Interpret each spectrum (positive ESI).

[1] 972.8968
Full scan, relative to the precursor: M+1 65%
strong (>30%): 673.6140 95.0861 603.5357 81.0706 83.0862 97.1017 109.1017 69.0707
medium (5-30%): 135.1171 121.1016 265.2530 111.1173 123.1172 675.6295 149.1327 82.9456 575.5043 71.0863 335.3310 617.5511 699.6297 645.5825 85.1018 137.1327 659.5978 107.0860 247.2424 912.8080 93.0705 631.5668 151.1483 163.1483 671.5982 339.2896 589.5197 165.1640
Level 3: TG 59:3 | C62H114O6 | [M+NH4]+. Sum composition; the individual chains are not resolved. RT = 23.9 min Collision energy 27.5.
Annotated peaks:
- m/z 69.0707 C5H9+
- m/z 71.0863 C5H11+
- m/z 81.0706 C6H9+
- m/z 83.0862 C6H11+
- m/z 85.1018 C6H13+
- m/z 93.0705 C7H9+
- m/z 95.0861 C7H11+
- m/z 97.1017 C7H13+
- m/z 107.0860 C8H11+
- m/z 109.1017 C8H13+
- m/z 111.1173 C8H15+
- m/z 137.1327 C10H17+
- m/z 149.1327 C11H17+
- m/z 151.1483 C11H19+
- m/z 163.1483 C12H19+
- m/z 165.1640 C12H21+
- m/z 247.2424 C18H31+
- m/z 265.2530 C18H33O+
- m/z 575.5043 C37H67O4+
- m/z 603.5357 C39H71O4+
- m/z 617.5511 C40H73O4+
- m/z 631.5668 C41H75O4+
- m/z 645.5825 C42H77O4+
- m/z 671.5982 C44H79O4+
- m/z 673.6140 C44H81O4+
- m/z 675.6295 C44H83O4+
- m/z 699.6297 C46H83O4+

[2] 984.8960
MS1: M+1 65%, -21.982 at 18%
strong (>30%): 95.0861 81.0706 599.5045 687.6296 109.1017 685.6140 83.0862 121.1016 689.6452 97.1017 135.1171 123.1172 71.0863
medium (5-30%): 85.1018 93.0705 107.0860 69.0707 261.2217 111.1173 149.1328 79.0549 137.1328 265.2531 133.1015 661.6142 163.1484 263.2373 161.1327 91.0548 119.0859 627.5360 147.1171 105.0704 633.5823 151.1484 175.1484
triacylglycerol; TG 60:4; C63H114O6; [M+NH4]+. Sum composition; the individual chains are not resolved. RT = 23.9 min Collision energy 27.5.
Annotated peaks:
- m/z 69.0707 C5H9+
- m/z 71.0863 C5H11+
- m/z 79.0549 C6H7+
- m/z 81.0706 C6H9+
- m/z 83.0862 C6H11+
- m/z 85.1018 C6H13+
- m/z 91.0548 C7H7+
- m/z 93.0705 C7H9+
- m/z 95.0861 C7H11+
- m/z 97.1017 C7H13+
- m/z 105.0704 C8H9+
- m/z 107.0860 C8H11+
- m/z 109.1017 C8H13+
- m/z 111.1173 C8H15+
- m/z 119.0859 C9H11+
- m/z 133.1015 C10H13+
- m/z 137.1328 C10H17+
- m/z 147.1171 C11H15+
- m/z 149.1328 C11H17+
- m/z 151.1484 C11H19+
- m/z 161.1327 C12H17+
- m/z 163.1484 C12H19+
- m/z 175.1484 C13H19+
- m/z 261.2217 C18H29O+
- m/z 263.2373 C18H31O+
- m/z 265.2531 C18H33O+
- m/z 599.5045 C39H67O4+
- m/z 627.5360 C41H71O4+
- m/z 661.6142 C43H81O4+
- m/z 685.6140 C45H81O4+
- m/z 687.6296 C45H83O4+
- m/z 689.6452 C45H85O4+

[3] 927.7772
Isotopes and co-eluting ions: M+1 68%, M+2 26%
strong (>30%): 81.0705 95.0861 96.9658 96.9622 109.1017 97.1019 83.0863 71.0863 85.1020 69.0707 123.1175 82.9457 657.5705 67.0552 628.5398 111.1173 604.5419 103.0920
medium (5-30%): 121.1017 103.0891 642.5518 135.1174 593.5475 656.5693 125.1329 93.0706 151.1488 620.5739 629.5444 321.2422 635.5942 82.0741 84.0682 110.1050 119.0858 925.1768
Tentative composition C57H108KO6+. RT = 23.9 min Collision energy 27.5.
Annotated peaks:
- m/z 67.0552 C5H7+
- m/z 69.0707 C5H9+
- m/z 71.0863 C5H11+
- m/z 81.0705 C6H9+
- m/z 83.0863 C6H11+
- m/z 85.1020 C6H13+
- m/z 93.0706 C7H9+
- m/z 95.0861 C7H11+
- m/z 97.1019 C7H13+
- m/z 109.1017 C8H13+
- m/z 111.1173 C8H15+
- m/z 119.0858 C9H11+
- m/z 125.1329 C9H17+
- m/z 151.1488 C11H19+
- m/z 593.5475 C40H74K+
- m/z 635.5942 C43H80K+

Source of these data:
Species: Homo sapiens
Instrument: Thermo Q Exactive Orbitrap
Material: adipose tissue
Extract: hexane phase (neutral lipids)
Clinical group: healthy
Sample metadata: sample source: Abdominal WAT; chromatography: Reversed phase; Thermo Accucore C18 (150 x 2.1mm,2.6um); extraction phase: HEX
Dataset: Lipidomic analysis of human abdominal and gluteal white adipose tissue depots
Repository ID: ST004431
